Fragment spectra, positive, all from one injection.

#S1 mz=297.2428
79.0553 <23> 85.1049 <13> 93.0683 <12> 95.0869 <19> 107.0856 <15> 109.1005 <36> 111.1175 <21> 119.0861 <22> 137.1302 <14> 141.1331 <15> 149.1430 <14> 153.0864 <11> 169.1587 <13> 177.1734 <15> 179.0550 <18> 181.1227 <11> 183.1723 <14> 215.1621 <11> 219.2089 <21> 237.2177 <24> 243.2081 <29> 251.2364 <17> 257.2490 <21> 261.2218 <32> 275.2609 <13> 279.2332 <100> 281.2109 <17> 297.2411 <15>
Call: The ion is C18H33O3+. (p = 0.99). It comes off at 4.3 min.
Peak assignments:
- m/z 297.2411 C18H33O3+ precursor
- m/z 281.2109 C17H29O3+
- m/z 279.2332 C18H31O2+
- m/z 261.2218 C18H29O+
- m/z 251.2364 C17H31O+
- m/z 181.1227 C11H17O2+
- m/z 169.1587 C11H21O+
- m/z 119.0861 C9H11+
- m/z 111.1175 C8H15+
- m/z 109.1005 C8H13+
- m/z 107.0856 C8H11+

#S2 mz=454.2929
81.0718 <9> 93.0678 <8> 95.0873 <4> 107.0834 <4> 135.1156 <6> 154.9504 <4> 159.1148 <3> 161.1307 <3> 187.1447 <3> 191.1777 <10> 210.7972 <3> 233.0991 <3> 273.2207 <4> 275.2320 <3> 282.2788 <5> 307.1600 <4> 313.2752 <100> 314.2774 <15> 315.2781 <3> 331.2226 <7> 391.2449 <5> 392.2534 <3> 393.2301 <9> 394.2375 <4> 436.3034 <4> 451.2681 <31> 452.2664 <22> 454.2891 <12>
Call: Lipid: LPE 16:0 (C21H44NO7P, [M+H]+). It comes off at 4.5 min.
Peak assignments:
- m/z 454.2891 C21H45NO7P+ precursor
- m/z 394.2375 C18H37NO6P+
- m/z 313.2752 C19H37O3+
- m/z 282.2788 C18H36NO+

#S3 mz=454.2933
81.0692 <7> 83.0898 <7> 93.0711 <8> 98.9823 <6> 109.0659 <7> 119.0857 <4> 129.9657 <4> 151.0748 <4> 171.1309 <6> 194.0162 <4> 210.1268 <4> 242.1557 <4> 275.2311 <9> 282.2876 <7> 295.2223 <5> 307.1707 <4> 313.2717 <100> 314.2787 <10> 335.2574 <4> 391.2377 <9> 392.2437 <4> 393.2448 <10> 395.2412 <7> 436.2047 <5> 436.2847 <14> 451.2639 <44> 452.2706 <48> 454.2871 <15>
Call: lysophosphatidylethanolamine; LPE 16:0; C21H44NO7P; [M+H]+. It comes off at 4.6 min.
Peak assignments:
- m/z 454.2871 C21H45NO7P+ precursor
- m/z 436.2847 C21H43NO6P+
- m/z 313.2717 C19H37O3+
- m/z 151.0748 C9H11O2+
- m/z 119.0857 C9H11+
- m/z 81.0692 C6H9+

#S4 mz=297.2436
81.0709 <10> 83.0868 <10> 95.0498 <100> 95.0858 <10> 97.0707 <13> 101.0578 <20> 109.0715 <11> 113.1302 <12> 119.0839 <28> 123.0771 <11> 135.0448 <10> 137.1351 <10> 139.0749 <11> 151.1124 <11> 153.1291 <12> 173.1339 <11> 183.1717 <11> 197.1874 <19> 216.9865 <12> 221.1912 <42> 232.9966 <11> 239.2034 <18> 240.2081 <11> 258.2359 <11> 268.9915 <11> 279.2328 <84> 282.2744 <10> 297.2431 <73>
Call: The ion is C18H33O3+. (p = 0.91). It comes off at 4.9 min.
Peak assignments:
- m/z 297.2431 C18H33O3+ precursor
- m/z 279.2328 C18H31O2+
- m/z 221.1912 C15H25O+
- m/z 151.1124 C10H15O+
- m/z 139.0749 C8H11O2+
- m/z 95.0858 C7H11+
- m/z 95.0498 C6H7O+
- m/z 81.0709 C6H9+

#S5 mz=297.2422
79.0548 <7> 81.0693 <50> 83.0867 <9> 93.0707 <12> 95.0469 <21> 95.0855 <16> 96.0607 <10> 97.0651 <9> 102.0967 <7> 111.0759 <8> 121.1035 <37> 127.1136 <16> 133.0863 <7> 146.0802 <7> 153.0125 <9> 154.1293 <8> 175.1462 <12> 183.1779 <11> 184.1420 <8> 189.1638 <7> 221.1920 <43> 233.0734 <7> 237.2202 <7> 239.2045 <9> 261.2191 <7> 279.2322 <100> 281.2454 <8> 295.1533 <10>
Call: The ion is C18H33O3+. (p = 1.00). It comes off at 5.1 min.
Peak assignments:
- m/z 279.2322 C18H31O2+
- m/z 237.2202 C16H29O+
- m/z 97.0651 C6H9O+
- m/z 95.0855 C7H11+
- m/z 93.0707 C7H9+
- m/z 81.0693 C6H9+
- m/z 79.0548 C6H7+

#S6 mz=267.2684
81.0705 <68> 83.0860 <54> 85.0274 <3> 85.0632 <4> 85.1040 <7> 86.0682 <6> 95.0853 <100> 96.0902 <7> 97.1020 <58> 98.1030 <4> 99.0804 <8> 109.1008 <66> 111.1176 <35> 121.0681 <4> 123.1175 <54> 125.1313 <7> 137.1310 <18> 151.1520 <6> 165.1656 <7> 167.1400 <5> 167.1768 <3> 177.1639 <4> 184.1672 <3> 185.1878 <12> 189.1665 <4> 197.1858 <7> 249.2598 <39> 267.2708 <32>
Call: The ion is C18H35O+. (p = 1.00). It comes off at 5.6 min.
Peak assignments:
- m/z 267.2708 C18H35O+ precursor
- m/z 123.1175 C9H15+
- m/z 111.1176 C8H15+
- m/z 109.1008 C8H13+
- m/z 99.0804 C6H11O+
- m/z 97.1020 C7H13+
- m/z 95.0853 C7H11+
- m/z 83.0860 C6H11+
- m/z 81.0705 C6H9+

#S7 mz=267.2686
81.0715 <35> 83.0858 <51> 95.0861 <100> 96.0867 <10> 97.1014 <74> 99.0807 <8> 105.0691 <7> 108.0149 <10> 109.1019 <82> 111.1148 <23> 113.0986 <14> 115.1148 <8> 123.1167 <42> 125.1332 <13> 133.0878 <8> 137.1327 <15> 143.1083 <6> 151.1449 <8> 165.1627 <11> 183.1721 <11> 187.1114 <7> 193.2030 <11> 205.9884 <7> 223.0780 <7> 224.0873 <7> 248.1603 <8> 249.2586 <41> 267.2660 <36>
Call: The ion is C18H35O+. (p = 1.00). It comes off at 6.2 min.
Peak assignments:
- m/z 267.2660 C18H35O+ precursor
- m/z 249.2586 C18H33+
- m/z 165.1627 C12H21+
- m/z 137.1327 C10H17+
- m/z 125.1332 C9H17+
- m/z 123.1167 C9H15+
- m/z 109.1019 C8H13+
- m/z 99.0807 C6H11O+
- m/z 97.1014 C7H13+
- m/z 95.0861 C7H11+
- m/z 83.0858 C6H11+

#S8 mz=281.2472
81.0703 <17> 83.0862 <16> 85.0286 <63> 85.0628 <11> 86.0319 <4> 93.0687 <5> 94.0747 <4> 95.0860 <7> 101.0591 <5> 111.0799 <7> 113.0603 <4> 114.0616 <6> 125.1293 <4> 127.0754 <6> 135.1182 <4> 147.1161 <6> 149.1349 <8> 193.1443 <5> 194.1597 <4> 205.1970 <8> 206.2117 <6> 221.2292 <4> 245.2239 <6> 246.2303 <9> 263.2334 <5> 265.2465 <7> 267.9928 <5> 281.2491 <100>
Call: The ion is C18H33O2+. (p = 0.99). It comes off at 6.4 min.
Peak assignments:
- m/z 281.2491 C18H33O2+ precursor
- m/z 147.1161 C11H15+
- m/z 127.0754 C7H11O2+
- m/z 113.0603 C6H9O2+
- m/z 111.0799 C7H11O+
- m/z 101.0591 C5H9O2+
- m/z 95.0860 C7H11+
- m/z 85.0286 C4H5O2+
- m/z 83.0862 C6H11+
- m/z 81.0703 C6H9+

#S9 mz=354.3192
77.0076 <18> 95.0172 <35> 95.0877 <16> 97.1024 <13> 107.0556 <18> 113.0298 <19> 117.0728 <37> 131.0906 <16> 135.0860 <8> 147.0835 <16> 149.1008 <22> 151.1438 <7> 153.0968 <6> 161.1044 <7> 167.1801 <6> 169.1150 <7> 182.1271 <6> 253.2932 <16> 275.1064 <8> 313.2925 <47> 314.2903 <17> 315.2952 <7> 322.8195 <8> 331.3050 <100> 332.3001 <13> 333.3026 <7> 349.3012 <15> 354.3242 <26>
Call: Not annotated. It comes off at 6.4 min.

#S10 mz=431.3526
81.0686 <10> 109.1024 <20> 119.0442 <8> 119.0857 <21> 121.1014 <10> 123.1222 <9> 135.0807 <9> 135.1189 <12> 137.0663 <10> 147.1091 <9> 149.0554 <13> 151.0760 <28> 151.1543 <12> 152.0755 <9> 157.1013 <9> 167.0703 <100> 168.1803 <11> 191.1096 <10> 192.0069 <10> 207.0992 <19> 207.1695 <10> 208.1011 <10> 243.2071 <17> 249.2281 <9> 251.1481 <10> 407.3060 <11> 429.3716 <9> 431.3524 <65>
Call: The ion is C28H47O3+. (p = 0.93). It comes off at 6.5 min.
Peak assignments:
- m/z 431.3524 C28H47O3+ precursor
- m/z 167.0703 C9H11O3+
- m/z 157.1013 C12H13+
- m/z 151.0760 C9H11O2+
- m/z 135.0807 C9H11O+
- m/z 121.1014 C9H13+
- m/z 119.0857 C9H11+

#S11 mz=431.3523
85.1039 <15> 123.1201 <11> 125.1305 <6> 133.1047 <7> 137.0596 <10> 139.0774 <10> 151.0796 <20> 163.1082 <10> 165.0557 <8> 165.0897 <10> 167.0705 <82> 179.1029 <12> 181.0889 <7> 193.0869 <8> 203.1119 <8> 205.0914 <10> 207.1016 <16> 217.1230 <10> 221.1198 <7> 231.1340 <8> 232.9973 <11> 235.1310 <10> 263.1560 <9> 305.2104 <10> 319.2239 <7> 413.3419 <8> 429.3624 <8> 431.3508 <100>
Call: The ion is C28H47O3+. (p = 0.92). It comes off at 7.0 min.
Peak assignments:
- m/z 431.3508 C28H47O3+ precursor
- m/z 413.3419 C28H45O2+
- m/z 305.2104 C19H29O3+
- m/z 217.1230 C14H17O2+
- m/z 207.1016 C12H15O3+
- m/z 193.0869 C11H13O3+
- m/z 167.0705 C9H11O3+
- m/z 137.0596 C8H9O2+

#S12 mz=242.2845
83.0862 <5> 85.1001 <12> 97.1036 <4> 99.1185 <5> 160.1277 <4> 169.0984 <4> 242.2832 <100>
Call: The ion is C16H36N+. Class: Organonitrogen compounds. (p = 1.00). It comes off at 7.1 min.
Peak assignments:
- m/z 242.2832 C16H36N+ precursor
- m/z 85.1001 C6H13+
- m/z 83.0862 C6H11+

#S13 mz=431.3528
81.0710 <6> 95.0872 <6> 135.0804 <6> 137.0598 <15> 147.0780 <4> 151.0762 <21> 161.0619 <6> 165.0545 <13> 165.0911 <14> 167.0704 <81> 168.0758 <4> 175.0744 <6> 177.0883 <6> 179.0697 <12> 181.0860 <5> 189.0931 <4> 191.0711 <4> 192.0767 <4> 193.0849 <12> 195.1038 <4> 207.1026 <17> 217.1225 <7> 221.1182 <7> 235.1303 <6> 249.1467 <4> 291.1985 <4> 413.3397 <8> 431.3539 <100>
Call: Ion formula probably C28H47O3+. (p = 0.72). It comes off at 7.4 min.
Peak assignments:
- m/z 431.3539 C28H47O3+ precursor
- m/z 413.3397 C28H45O2+
- m/z 249.1467 C15H21O3+
- m/z 221.1182 C13H17O3+
- m/z 217.1225 C14H17O2+
- m/z 207.1026 C12H15O3+
- m/z 193.0849 C11H13O3+
- m/z 191.0711 C11H11O3+
- m/z 181.0860 C10H13O3+
- m/z 179.0697 C10H11O3+
- m/z 175.0744 C11H11O2+
- m/z 167.0704 C9H11O3+
- m/z 165.0911 C10H13O2+
- m/z 165.0545 C9H9O3+
- m/z 151.0762 C9H11O2+
- m/z 137.0598 C8H9O2+
- m/z 135.0804 C9H11O+

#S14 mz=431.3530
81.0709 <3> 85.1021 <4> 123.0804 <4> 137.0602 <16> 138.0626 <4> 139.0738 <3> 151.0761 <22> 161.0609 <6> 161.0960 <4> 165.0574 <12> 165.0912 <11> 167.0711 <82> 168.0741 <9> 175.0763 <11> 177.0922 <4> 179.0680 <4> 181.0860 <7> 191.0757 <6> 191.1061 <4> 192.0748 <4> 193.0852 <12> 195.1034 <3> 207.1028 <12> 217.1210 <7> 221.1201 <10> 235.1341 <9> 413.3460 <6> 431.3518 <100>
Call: Ion formula probably C28H47O3+. (p = 0.72). It comes off at 7.4 min.
Peak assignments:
- m/z 431.3518 C28H47O3+ precursor
- m/z 235.1341 C14H19O3+
- m/z 217.1210 C14H17O2+
- m/z 207.1028 C12H15O3+
- m/z 193.0852 C11H13O3+
- m/z 191.1061 C12H15O2+
- m/z 181.0860 C10H13O3+
- m/z 175.0763 C11H11O2+
- m/z 167.0711 C9H11O3+
- m/z 165.0912 C10H13O2+
- m/z 161.0960 C11H13O+
- m/z 151.0761 C9H11O2+
- m/z 137.0602 C8H9O2+
- m/z 123.0804 C8H11O+
- m/z 85.1021 C6H13+

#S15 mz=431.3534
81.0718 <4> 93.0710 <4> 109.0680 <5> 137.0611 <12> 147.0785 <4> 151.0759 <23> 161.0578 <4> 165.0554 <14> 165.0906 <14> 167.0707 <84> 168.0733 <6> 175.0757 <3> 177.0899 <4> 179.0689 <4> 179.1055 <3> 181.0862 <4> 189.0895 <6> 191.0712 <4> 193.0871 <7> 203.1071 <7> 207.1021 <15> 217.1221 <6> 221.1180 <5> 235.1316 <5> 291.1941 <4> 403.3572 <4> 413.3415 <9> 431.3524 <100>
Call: Ion formula probably C28H47O3+. (p = 0.72). It comes off at 7.5 min.
Peak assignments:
- m/z 431.3524 C28H47O3+ precursor
- m/z 413.3415 C28H45O2+
- m/z 403.3572 C27H47O2+
- m/z 291.1941 C18H27O3+
- m/z 235.1316 C14H19O3+
- m/z 221.1180 C13H17O3+
- m/z 217.1221 C14H17O2+
- m/z 207.1021 C12H15O3+
- m/z 203.1071 C13H15O2+
- m/z 191.0712 C11H11O3+
- m/z 181.0862 C10H13O3+
- m/z 177.0899 C11H13O2+
- m/z 175.0757 C11H11O2+
- m/z 167.0707 C9H11O3+
- m/z 165.0906 C10H13O2+
- m/z 165.0554 C9H9O3+
- m/z 151.0759 C9H11O2+

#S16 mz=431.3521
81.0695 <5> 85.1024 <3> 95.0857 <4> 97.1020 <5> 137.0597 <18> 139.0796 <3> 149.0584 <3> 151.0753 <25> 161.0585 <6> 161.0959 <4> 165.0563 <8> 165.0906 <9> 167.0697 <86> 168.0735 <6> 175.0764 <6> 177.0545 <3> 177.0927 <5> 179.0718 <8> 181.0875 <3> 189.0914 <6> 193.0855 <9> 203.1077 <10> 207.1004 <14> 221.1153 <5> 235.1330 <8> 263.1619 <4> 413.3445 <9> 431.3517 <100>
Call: Ion formula probably C28H47O3+. (p = 0.72). It comes off at 7.5 min.
Peak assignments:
- m/z 431.3517 C28H47O3+ precursor
- m/z 235.1330 C14H19O3+
- m/z 207.1004 C12H15O3+
- m/z 203.1077 C13H15O2+
- m/z 193.0855 C11H13O3+
- m/z 189.0914 C12H13O2+
- m/z 167.0697 C9H11O3+
- m/z 165.0906 C10H13O2+
- m/z 161.0959 C11H13O+
- m/z 161.0585 C10H9O2+
- m/z 151.0753 C9H11O2+
- m/z 137.0597 C8H9O2+
- m/z 97.1020 C7H13+
- m/z 95.0857 C7H11+
- m/z 81.0695 C6H9+

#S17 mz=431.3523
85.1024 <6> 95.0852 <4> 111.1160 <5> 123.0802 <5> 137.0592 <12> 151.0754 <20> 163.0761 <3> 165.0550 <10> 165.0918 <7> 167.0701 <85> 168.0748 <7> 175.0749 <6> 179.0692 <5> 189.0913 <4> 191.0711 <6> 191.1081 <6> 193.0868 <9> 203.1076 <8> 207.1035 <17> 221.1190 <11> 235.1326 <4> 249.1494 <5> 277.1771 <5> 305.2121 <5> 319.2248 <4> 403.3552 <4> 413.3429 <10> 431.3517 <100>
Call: The ion is C28H47O3+. (p = 0.99). It comes off at 7.5 min.
Peak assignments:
- m/z 431.3517 C28H47O3+ precursor
- m/z 413.3429 C28H45O2+
- m/z 403.3552 C27H47O2+
- m/z 319.2248 C20H31O3+
- m/z 305.2121 C19H29O3+
- m/z 249.1494 C15H21O3+
- m/z 235.1326 C14H19O3+
- m/z 203.1076 C13H15O2+
- m/z 193.0868 C11H13O3+
- m/z 191.0711 C11H11O3+
- m/z 189.0913 C12H13O2+
- m/z 179.0692 C10H11O3+
- m/z 175.0749 C11H11O2+
- m/z 167.0701 C9H11O3+
- m/z 165.0918 C10H13O2+
- m/z 165.0550 C9H9O3+
- m/z 163.0761 C10H11O2+
- m/z 151.0754 C9H11O2+
- m/z 137.0592 C8H9O2+
- m/z 123.0802 C8H11O+
- m/z 111.1160 C8H15+
- m/z 95.0852 C7H11+

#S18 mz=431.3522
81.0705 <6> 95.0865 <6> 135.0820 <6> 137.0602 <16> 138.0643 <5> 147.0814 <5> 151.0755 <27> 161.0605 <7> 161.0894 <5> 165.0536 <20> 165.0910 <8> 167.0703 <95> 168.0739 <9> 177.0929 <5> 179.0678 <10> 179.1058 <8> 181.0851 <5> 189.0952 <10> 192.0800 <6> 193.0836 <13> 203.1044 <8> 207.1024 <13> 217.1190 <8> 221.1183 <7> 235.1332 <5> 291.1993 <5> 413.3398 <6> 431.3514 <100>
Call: Ion formula probably C28H47O3+. (p = 0.72). It comes off at 7.5 min.
Peak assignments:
- m/z 431.3514 C28H47O3+ precursor
- m/z 413.3398 C28H45O2+
- m/z 235.1332 C14H19O3+
- m/z 221.1183 C13H17O3+
- m/z 207.1024 C12H15O3+
- m/z 181.0851 C10H13O3+
- m/z 179.1058 C11H15O2+
- m/z 167.0703 C9H11O3+
- m/z 165.0910 C10H13O2+
- m/z 165.0536 C9H9O3+
- m/z 161.0605 C10H9O2+
- m/z 151.0755 C9H11O2+
- m/z 137.0602 C8H9O2+
- m/z 81.0705 C6H9+

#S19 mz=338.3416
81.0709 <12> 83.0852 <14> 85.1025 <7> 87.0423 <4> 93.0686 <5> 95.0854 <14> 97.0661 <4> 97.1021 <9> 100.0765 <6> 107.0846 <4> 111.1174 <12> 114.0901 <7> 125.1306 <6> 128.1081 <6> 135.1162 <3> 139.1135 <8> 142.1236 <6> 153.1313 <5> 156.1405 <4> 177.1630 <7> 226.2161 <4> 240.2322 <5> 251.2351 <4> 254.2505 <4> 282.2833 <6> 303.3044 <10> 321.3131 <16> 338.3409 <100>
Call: Ion C22H44NO+, likely [M+H]+ of C22H43NO; structure open. (p = 0.95). It comes off at 7.5 min.
Peak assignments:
- m/z 338.3409 C22H44NO+ precursor
- m/z 321.3131 C22H41O+
- m/z 303.3044 C22H39+
- m/z 251.2351 C17H31O+
- m/z 240.2322 C15H30NO+
- m/z 226.2161 C14H28NO+
- m/z 177.1630 C13H21+
- m/z 142.1236 C8H16NO+
- m/z 135.1162 C10H15+
- m/z 111.1174 C8H15+
- m/z 107.0846 C8H11+
- m/z 100.0765 C5H10NO+
- m/z 97.1021 C7H13+
- m/z 95.0854 C7H11+
- m/z 83.0852 C6H11+

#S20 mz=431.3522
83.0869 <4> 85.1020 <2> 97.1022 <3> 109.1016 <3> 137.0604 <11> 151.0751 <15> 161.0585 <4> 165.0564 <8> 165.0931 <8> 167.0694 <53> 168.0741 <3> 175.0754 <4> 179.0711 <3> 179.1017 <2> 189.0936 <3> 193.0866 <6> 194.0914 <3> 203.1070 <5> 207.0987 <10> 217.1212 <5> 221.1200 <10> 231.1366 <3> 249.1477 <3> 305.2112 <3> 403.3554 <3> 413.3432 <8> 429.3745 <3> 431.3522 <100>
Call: The ion is C28H47O3+. (p = 0.99). It comes off at 7.5 min.
Peak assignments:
- m/z 431.3522 C28H47O3+ precursor
- m/z 413.3432 C28H45O2+
- m/z 403.3554 C27H47O2+
- m/z 305.2112 C19H29O3+
- m/z 249.1477 C15H21O3+
- m/z 231.1366 C15H19O2+
- m/z 217.1212 C14H17O2+
- m/z 203.1070 C13H15O2+
- m/z 193.0866 C11H13O3+
- m/z 179.0711 C10H11O3+
- m/z 175.0754 C11H11O2+
- m/z 167.0694 C9H11O3+
- m/z 151.0751 C9H11O2+
- m/z 137.0604 C8H9O2+
- m/z 109.1016 C8H13+
- m/z 85.1020 C6H13+

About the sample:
Instrument: maXis
Study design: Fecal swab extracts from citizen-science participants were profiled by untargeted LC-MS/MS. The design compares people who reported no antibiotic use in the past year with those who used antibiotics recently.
Method: RP C18 LC-MS/MS positive, maXis qTOF
Run type: blank
Study: AMG 500 antibiotics 09222016
Accession: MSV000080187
